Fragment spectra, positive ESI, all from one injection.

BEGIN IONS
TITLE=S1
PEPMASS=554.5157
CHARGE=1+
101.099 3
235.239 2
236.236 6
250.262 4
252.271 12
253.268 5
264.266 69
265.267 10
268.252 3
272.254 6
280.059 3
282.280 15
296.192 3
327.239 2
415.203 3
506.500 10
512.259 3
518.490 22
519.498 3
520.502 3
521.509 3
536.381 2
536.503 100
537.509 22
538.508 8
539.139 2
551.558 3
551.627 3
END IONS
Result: Likely formula C34H67NO4 ([M+H]+, ion C34H68NO4+). Class: Organooxygen compounds. Retention 9.5 min.
Fragment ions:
236.236 = C16H30N+
264.266 = C18H34N+
282.280 = C18H36NO+
518.490 = C34H64NO2+ (loss of 2 H2O)
536.503 = C34H66NO3+ (loss of H2O)

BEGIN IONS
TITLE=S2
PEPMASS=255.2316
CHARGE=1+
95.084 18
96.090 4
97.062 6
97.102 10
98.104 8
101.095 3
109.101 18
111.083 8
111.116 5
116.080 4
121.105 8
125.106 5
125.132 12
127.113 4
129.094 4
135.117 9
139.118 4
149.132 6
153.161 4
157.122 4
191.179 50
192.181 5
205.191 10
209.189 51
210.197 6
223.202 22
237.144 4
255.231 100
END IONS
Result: Composition C16H31O2+; not identified further. Class: Fatty Acyls. Retention 7.9 min.
Fragment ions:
97.102 = C7H13+
101.095 = C6H13O+
109.101 = C8H13+
111.116 = C8H15+
125.132 = C9H17+
135.117 = C10H15+
157.122 = C9H17O2+ (loss of C7H14)
191.179 = C14H23+ (loss of C2H8O2)
209.189 = C14H25O+ (loss of C2H6O)
255.231 = C16H31O2+ (precursor)

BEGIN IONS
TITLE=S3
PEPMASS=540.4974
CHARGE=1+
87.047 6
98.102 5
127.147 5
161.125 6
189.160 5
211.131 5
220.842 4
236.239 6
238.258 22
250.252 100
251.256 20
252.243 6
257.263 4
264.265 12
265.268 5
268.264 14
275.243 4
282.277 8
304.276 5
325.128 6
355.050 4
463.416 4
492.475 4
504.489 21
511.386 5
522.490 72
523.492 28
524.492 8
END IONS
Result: Composition C33H66NO4+; not identified further. Retention 9.3 min.
Fragment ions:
127.147 = C9H19+
211.131 = C12H19O3+
236.239 = C16H30N+
250.252 = C17H32N+
268.264 = C17H34NO+
282.277 = C18H36NO+
492.475 = C32H62NO2+ (loss of CH4O2)
522.490 = C33H64NO3+ (loss of H2O)

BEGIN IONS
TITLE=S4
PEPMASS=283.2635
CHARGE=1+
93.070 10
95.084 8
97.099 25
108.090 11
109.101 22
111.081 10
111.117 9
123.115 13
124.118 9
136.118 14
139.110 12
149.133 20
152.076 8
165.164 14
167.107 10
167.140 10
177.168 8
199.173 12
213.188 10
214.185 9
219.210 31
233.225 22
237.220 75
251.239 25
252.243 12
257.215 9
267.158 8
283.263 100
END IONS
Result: Composition C18H35O2+; not identified further. Class: Fatty Acyls. Retention 8.4 min.
Fragment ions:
93.070 = C7H9+
95.084 = C7H11+
109.101 = C8H13+
111.081 = C7H11O+
111.117 = C8H15+
139.110 = C9H15O+
149.133 = C11H17+
165.164 = C12H21+
219.210 = C16H27+ (loss of C2H8O2)
233.225 = C17H29+ (loss of CH6O2)
237.220 = C16H29O+ (loss of C2H6O)
283.263 = C18H35O2+ (precursor)

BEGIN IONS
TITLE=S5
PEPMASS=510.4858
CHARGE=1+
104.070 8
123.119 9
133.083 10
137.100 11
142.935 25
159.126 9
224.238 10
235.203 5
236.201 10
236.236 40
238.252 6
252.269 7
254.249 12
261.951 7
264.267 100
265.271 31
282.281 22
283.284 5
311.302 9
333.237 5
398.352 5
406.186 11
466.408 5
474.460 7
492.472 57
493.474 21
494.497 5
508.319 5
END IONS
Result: Cer 32:1;O2, C32H63NO3, [M+H]+; ceramide by its class-specific fragments. Retention 9.4 min.
Fragment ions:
104.070 = C4H10NO2+
224.238 = C15H30N+
236.201 = C15H26NO+
236.236 = C16H30N+
238.252 = C16H32N+
252.269 = C17H34N+
254.249 = C16H32NO+
264.267 = C18H34N+

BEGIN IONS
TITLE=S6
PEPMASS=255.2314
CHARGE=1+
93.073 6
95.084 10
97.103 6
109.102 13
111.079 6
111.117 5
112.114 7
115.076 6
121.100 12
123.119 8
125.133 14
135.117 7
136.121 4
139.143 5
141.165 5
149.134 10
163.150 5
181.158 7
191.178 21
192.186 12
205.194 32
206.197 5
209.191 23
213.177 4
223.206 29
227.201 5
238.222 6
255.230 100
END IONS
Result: Composition C16H31O2+; not identified further. Class: Fatty Acyls. Retention 7.9 min.
Fragment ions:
109.102 = C8H13+
111.079 = C7H11O+
111.117 = C8H15+
115.076 = C6H11O2+
121.100 = C9H13+
125.133 = C9H17+
135.117 = C10H15+
181.158 = C12H21O+ (loss of C4H10O)
191.178 = C14H23+ (loss of C2H8O2)
205.194 = C15H25+ (loss of CH6O2)
209.191 = C14H25O+ (loss of C2H6O)
223.206 = C15H27O+ (loss of CH4O)
227.201 = C14H27O2+ (loss of C2H4)
255.230 = C16H31O2+ (precursor)

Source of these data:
Sample origin: Homo sapiens
Acquired on: maXis
Preparation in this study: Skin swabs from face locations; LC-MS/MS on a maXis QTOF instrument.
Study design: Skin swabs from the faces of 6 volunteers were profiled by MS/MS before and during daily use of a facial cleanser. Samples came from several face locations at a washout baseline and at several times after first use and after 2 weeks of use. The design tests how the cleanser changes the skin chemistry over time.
Sample: time: day 14, 88 hours after use; treatment: Colgate facial cleanser; material: facial skin swab
Study: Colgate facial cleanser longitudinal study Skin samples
